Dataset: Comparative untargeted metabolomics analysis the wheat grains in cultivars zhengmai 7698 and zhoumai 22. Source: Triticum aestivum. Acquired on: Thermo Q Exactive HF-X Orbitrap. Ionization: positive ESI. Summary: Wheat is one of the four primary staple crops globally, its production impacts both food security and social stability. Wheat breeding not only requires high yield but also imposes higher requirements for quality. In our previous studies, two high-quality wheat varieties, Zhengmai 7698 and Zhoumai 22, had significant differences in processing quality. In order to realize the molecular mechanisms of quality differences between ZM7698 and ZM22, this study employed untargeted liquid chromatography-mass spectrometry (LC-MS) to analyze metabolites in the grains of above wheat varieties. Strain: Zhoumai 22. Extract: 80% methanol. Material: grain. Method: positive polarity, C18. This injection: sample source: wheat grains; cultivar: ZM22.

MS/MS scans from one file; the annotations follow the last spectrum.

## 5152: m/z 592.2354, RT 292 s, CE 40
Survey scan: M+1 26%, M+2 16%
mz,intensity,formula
69.034,9,C4H5O+
81.034,8,C5H5O+
85.029,10,C4H5O2+
86.060,29,C4H8NO+
87.045,20,C4H7O2+
97.029,6,C5H5O2+
109.029,6,C6H5O2+
111.055,10,C5H7N2O+
124.040,4,C6H6NO2+
127.039,9,C6H7O3+
128.082,9,C5H10N3O+
129.066,5,C5H9N2O2+
146.093,19,C5H12N3O2+
272.124,4,C11H18N3O5+
290.134,13,
300.963,5,
452.185,6,
592.235,100,C24H38N3O14+ (precursor)
## 5161: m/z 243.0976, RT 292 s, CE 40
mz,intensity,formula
55.935,4,
69.034,4,
70.066,5,C4H8N+
73.029,4,C3H5O2+
81.034,4,
84.045,4,C4H6NO+
84.081,4,C5H10N+
84.960,5,
99.044,7,C5H7O2+
110.024,6,C5H4NO2+
113.035,12,C4H5N2O2+
117.055,15,C5H9O3+
127.050,100,C5H7N2O2+
144.958,5,
182.056,7,
183.030,5,C8H7O5+
184.913,5,
228.940,5,
## 5179: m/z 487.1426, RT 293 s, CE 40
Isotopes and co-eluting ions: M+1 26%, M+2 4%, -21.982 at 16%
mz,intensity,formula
85.029,1,C4H5O2+
162.029,1,C7H7NaO3+•
169.047,1,C6H10NaO4+
185.043,1,C6H10NaO5+
201.037,1,C6H10NaO6+
203.054,1,C6H12NaO6+
217.239,1,
217.265,1,
245.063,1,C8H14NaO7+
259.079,1,C9H16NaO7+
305.085,1,C10H18NaO9+
325.088,1,
331.098,1,
347.096,4,C12H20NaO10+
348.090,1,
487.142,100,C19H28NaO13+ (precursor)
## 5193: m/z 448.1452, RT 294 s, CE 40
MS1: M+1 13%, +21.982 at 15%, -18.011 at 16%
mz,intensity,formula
69.034,8,C4H5O+
78.035,8,C5H4N+
81.034,8,C5H5O+
85.029,17,C4H5O2+
97.029,8,C5H5O2+
106.029,61,C6H4NO+
109.029,8,C6H5O2+
124.040,100,C6H6NO2+
127.039,15,C6H7O3+
145.049,5,C6H9O4+
214.130,19,
214.155,4,
250.071,17,C12H12NO5+
268.082,58,C12H14NO6+
286.092,62,C12H16NO7+
286.128,4,
300.974,7,
430.136,11,C18H24NO11+
## 5248: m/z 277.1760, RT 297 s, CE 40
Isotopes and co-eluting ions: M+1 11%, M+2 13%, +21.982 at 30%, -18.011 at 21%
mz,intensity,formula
58.066,13,C3H8N+
70.066,100,C4H8N+
81.070,18,C6H9+
84.081,13,C5H10N+
84.960,9,
98.976,9,
109.065,13,C7H9O+
114.091,15,C6H12NO+
126.055,14,C6H8NO2+
127.075,11,C7H11O2+
137.060,30,C8H9O2+
194.118,27,C11H16NO2+
212.129,40,C11H18NO3+
216.022,37,
230.139,21,C11H20NO4+
234.991,12,
259.166,100,C12H23N2O4+
277.178,63,C12H25N2O5+ (precursor)
## 5259: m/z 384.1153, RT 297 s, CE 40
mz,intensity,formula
70.065,4,
110.072,6,
136.062,17,
137.045,3,
148.061,6,
162.078,29,
188.057,11,C8H6N5O+
192.052,16,C7H6N5O2+
206.067,9,C7H12NO6+
214.822,15,
222.116,4,
234.063,12,C9H8N5O3+
252.042,3,
252.073,100,
253.076,6,
300.959,5,
## 5262: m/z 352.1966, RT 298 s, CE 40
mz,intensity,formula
69.034,7,C4H5O+
70.066,15,C4H8N+
72.081,12,C4H10N+
84.045,6,C4H6NO+
84.081,6,C5H10N+
85.029,16,C4H5O2+
86.097,7,C5H12N+
98.976,9,
119.049,13,C8H7O+
122.027,7,
126.128,14,C8H16N+
144.138,46,C8H18NO+
147.044,11,C9H7O2+
172.133,6,C9H18NO2+
175.039,21,C10H7O3+
190.144,100,C9H20NO3+
207.065,27,
300.967,8,
## 5266: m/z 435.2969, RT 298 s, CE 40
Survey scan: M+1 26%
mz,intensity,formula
84.081,5,C5H10N+
100.076,3,
112.112,14,C7H14N+
113.071,6,C5H9N2O+
129.139,7,C7H17N2+
148.052,5,
151.075,5,C9H11O2+
155.118,4,
163.075,15,C10H11O2+
191.070,100,C11H11O3+
192.073,3,
197.129,6,C10H17N2O2+
248.128,9,C14H18NO3+
254.186,4,C13H24N3O2+
256.201,4,
271.213,6,C13H27N4O2+
373.147,3,
435.296,98,C23H39N4O4+ (precursor)
## 5294: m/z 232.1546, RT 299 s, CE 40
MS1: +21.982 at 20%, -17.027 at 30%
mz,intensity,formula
60.082,6,C3H10N+
70.066,4,
72.081,8,C4H10N+
73.065,5,C4H9O+
84.960,5,
85.029,100,C4H5O2+
86.097,4,
118.032,4,
144.045,8,
159.095,10,
160.079,26,
173.081,14,C8H13O4+
176.071,5,
177.106,6,
183.913,5,
186.022,4,
216.118,4,
232.154,56,C11H22NO4+ (precursor)
## 5308: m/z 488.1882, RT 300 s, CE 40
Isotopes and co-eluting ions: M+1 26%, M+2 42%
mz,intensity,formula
69.034,10,C4H5O+
70.066,8,C4H8N+
81.034,6,C5H5O+
85.029,10,C4H5O2+
86.061,24,C4H8NO+
87.044,18,C4H7O2+
111.055,8,C5H7N2O+
120.081,6,C8H10N+
128.082,14,C5H10N3O+
136.039,5,C7H6NO2+
146.092,20,C5H12N3O2+
162.056,6,C9H8NO2+
204.067,7,C11H10NO3+
213.832,21,
213.871,10,
290.135,29,C11H20N3O6+
300.957,8,
488.191,100,C20H30N3O11+ (precursor)
## 5310: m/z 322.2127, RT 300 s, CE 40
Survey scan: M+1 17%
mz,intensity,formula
72.081,7,C4H10N+
112.112,5,C7H14N+
117.034,9,C8H5O+
129.139,4,
145.028,56,C9H5O2+
146.165,5,C7H20N3+
149.060,4,C9H9O2+
177.055,96,C10H9O3+
178.058,5,
217.014,3,
234.113,6,C13H16NO3+
248.128,7,C14H18NO3+
305.187,5,C17H25N2O3+
322.213,100,C17H28N3O3+ (precursor)
## 5312: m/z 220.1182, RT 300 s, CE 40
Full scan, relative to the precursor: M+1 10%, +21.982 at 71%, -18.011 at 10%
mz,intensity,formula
57.071,5,C4H9+
58.066,6,
69.071,4,C5H9+
70.029,5,C3H4NO+
72.045,14,C3H6NO+
85.065,11,C5H9O+
90.055,100,C3H8NO2+
95.050,6,C6H7O+
98.024,17,C4H4NO2+
103.076,10,C5H11O2+ (piece *C(O)C(C)(C)CO)
116.035,14,C4H6NO3+ (piece *C(=O)NCCC(=O)O)
124.076,19,C7H10NO+
142.086,8,C7H12NO2+
158.060,7,
175.087,12,
184.097,28,C9H14NO3+
202.107,41,C9H16NO4+
220.118,79,C9H18NO5+ (precursor)
## 5323: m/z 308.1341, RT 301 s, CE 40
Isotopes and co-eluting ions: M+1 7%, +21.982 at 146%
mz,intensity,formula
55.055,5,C4H7+
69.034,3,
70.066,12,C4H8N+
76.022,5,
82.066,9,C5H8N+
84.081,6,C5H10N+
85.029,9,C4H5O2+
97.029,3,
100.076,26,C5H10NO+
110.060,13,C6H8NO+
128.071,23,C6H10NO2+
145.028,4,
146.081,100,C6H12NO3+
163.039,18,C9H7O3+
164.043,3,
177.054,3,
179.049,4,
290.133,9,
## 5340: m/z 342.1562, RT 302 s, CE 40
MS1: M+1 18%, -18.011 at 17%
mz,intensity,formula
70.066,9,
72.081,4,
83.061,7,C4H7N2+
85.029,4,
86.097,5,
110.072,100,C5H8N3+
137.060,5,
138.065,6,
156.077,6,C6H10N3O2+
180.139,5,
181.050,16,
208.080,3,
219.063,4,
220.066,5,
296.151,5,C16H18N5O+
300.978,4,
324.147,8,C17H18N5O2+
342.156,26,C17H20N5O3+ (precursor)
## 5345: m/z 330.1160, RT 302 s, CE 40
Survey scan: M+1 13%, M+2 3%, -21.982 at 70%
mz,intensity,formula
70.066,2,C4H8N+
83.011,1,C2H4NaO2+
84.081,5,C5H10N+
95.011,4,C3H4NaO2+
96.018,1,
106.063,1,C5H9NNa+
112.013,2,
113.021,5,C3H6NaO3+
126.029,1,
150.053,4,C6H9NNaO2+
152.068,11,C6H11NNaO2+
157.047,1,C5H10NaO4+
167.032,1,C6H8NaO4+
185.042,8,C6H10NaO5+
194.079,1,C8H13NNaO3+
201.037,4,C6H10NaO6+
203.053,1,C6H12NaO6+
330.116,100,C12H21NNaO8+ (precursor)
## 5347: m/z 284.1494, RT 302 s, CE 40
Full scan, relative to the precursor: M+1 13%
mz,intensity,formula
132.045,6,C8H6NO+
151.062,6,
181.050,46,C9H9O4+
225.076,100,C11H13O5+
226.080,4,
284.149,21,C14H22NO5+ (precursor)
## 5356: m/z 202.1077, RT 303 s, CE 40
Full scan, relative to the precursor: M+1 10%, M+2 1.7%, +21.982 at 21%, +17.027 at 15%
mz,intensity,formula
57.071,5,C4H9+
67.055,4,C5H7+
69.071,5,C5H9+
70.029,7,C3H4NO+
72.045,7,C3H6NO+
73.029,8,C3H5O2+
85.065,5,C5H9O+
95.050,8,C6H7O+
98.024,23,C4H4NO2+
100.040,6,C4H6NO2+
113.060,5,C6H9O2+
116.035,16,C4H6NO3+
124.076,21,C7H10NO+
142.086,24,C7H12NO2+
160.097,7,C7H14NO3+
174.055,7,
184.097,27,C9H14NO3+
202.108,100,C9H16NO4+ (precursor)
## 5362: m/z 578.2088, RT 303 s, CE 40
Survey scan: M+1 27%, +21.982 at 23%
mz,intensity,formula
69.034,17,C4H5O+
85.029,62,C4H5O2+
97.029,28,C5H5O2+
99.045,28,C5H7O2+
103.039,49,C4H7O3+
109.029,22,C6H5O2+
110.060,53,C6H8NO+
127.039,100,C6H7O3+
134.060,22,C8H8NO+
145.050,38,C6H9O4+
152.070,28,C8H10NO2+
172.076,16,C11H10NO+
200.071,47,C12H10NO2+
300.974,31,
380.134,15,C18H22NO8+
398.147,28,C18H24NO9+
416.156,31,C18H26NO10+
578.208,19,C24H36NO15+ (precursor)
## 5369: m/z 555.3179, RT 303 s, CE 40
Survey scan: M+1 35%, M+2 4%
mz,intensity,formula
84.081,16,C5H10N+
98.097,6,C6H12N+
112.112,34,C7H14N+
129.139,26,C7H17N2+
135.044,5,C8H7O2+
145.028,18,C9H5O2+
151.076,6,C9H11O2+
155.118,10,C8H15N2O+
163.039,30,C9H7O3+
163.075,9,C10H11O2+
177.055,19,C10H9O3+
191.070,54,C11H11O3+
214.141,6,
220.097,5,C12H14NO3+
234.113,5,C13H16NO3+
248.129,19,C14H18NO3+
319.202,8,C18H27N2O3+
555.318,100,C30H43N4O6+ (precursor)
## 5373: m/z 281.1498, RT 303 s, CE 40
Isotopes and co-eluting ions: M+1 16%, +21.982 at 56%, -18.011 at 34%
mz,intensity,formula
70.066,8,C4H8N+
72.081,12,C4H10N+
88.076,5,C4H10NO+
91.055,8,C7H7+
105.103,8,C4H13N2O+
116.071,7,C5H10NO2+
117.034,11,C8H5O+
119.049,8,C8H7O+
136.062,11,
136.076,66,C8H10NO+
145.028,48,C9H5O2+
149.060,7,C9H9O2+
151.039,8,C8H7O3+
177.055,100,C10H9O3+
216.871,11,
235.105,7,
263.139,25,C14H19N2O3+
281.149,40,C14H21N2O4+ (precursor)

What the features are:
5152 (592.2354): Likely formula C24H37N3O14 ([M+H]+, ion C24H38N3O14+). Estimated probability 0.91.
5161 (243.0976): Likely formula C10H14N2O5 ([M+H]+, ion C10H15N2O5+). Estimated probability 0.99.
Chance of each structure for C10H14N2O5 [M+H]+: Thymidine, Cc1cn(C2CC(O)C(CO)O2)c(=O)[nH]c1=O, p=0.09 | CC(=O)C1=NC(=O)N(C2CC(O)C(CO)O2)C1, p=0.03 | not listed, p=0.88
5179 (487.1426): Ion formula C19H28NaO13+; adduct and structure open. Estimated probability 0.97.
5193 (448.1452): Ion formula C18H26NO12+; adduct and structure open.
5248 (277.1760): Best ion formula, uncertain: C12H25N2O5+. Estimated probability 0.78.
5259 (384.1153): Neutral formula C14H17N5O8 ([M+H]+); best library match S-N6-succinyladenosine, SMILES O=C(O)CC(Nc1ncnc2c1ncn2C1OC(CO)C(O)C1O)C(=O)O. (Nucleosides, nucleotides, and analogues > Purine nucleosides)
5262 (352.1966): Likely formula C15H29NO8 ([M+H]+, ion C15H30NO8+). Estimated probability 0.91.
5266 (435.2969): Best formula C23H38N4O4 as [M+H]+; not identified further.
5294 (232.1546): Fragments are those of a acylcarnitine. Mass fits CAR 4:0, C11H21NO4, as [M+H]+.
5308 (488.1882): Likely formula C20H29N3O11 ([M+H]+, ion C20H30N3O11+).
Chance of each structure for C20H29N3O11 [M+H]+: COc1cc(C(=O)O)cc(OC)c1OC1OC(COC(=O)CCCN=C(N)N)C(O)C(O)C1O (in silico), p=0.21 | not listed, p=0.79
5310 (322.2127): Likely formula C17H27N3O3 ([M+H]+, ion C17H28N3O3+). Class: Phenols.
Chance of each structure for C17H27N3O3 [M+H]+: COc1cc(C=CC(=O)NCCCCNCCCN)ccc1O, p=0.30 | COc1cc(C=CC(=O)NCCCNCCCCN)ccc1O (in silico), p=0.07 | not listed, p=0.63
5312 (220.1182): Neutral formula C9H17NO5 ([M+H]+); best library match pantothenic acid, SMILES CC(C)(CO)C(O)C(=O)NCCC(=O)O. No standard was run, so an isomer is possible.
5323 (308.1341): Likely formula C12H21NO8 ([M+H]+, ion C12H22NO8+).
5340 (342.1562): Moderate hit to His Trp from METLIN, NC(Cc1c[nH]cn1)C(=O)NC(Cc1c[nH]c2ccccc12)C(=O)O; C17H19N5O3 as [M+H]+. The formula is firmer than the structure.
5345 (330.1160): Ion formula C12H21NNaO8+; adduct and structure open. Another ion of the same compound would help confirm this.
5347 (284.1494): Likely formula C14H22NO5 ([M]+, ion C14H22NO5+). Class: Benzene and substituted derivatives.
Chance of each structure for C14H22NO5 [M]+: COc1cc(C(=O)OCC[N+](C)(C)C)cc(OC)c1O (in silico), p=0.15 | not listed, p=0.85
5356 (202.1077): Ion formula C9H16NO4+; adduct and structure open. Class: Organooxygen compounds.
5362 (578.2088): Likely formula C24H35NO15 ([M+H]+, ion C24H36NO15+). Class: Saccharolipids. Estimated probability 0.90.
5369 (555.3179): Likely formula C30H42N4O6 ([M+H]+, ion C30H43N4O6+).
5373 (281.1498): Likely formula C14H20N2O4 ([M+H]+, ion C14H21N2O4+). Estimated probability 0.95.
Chance of each structure for C14H20N2O4 [M+H]+: COc1cc(C=CC(O)=NCCC(O)CN)ccc1O, p=0.07 | COc1cc(C=CC(=O)NCC(O)CCN)ccc1O, p=0.04 | not listed, p=0.89
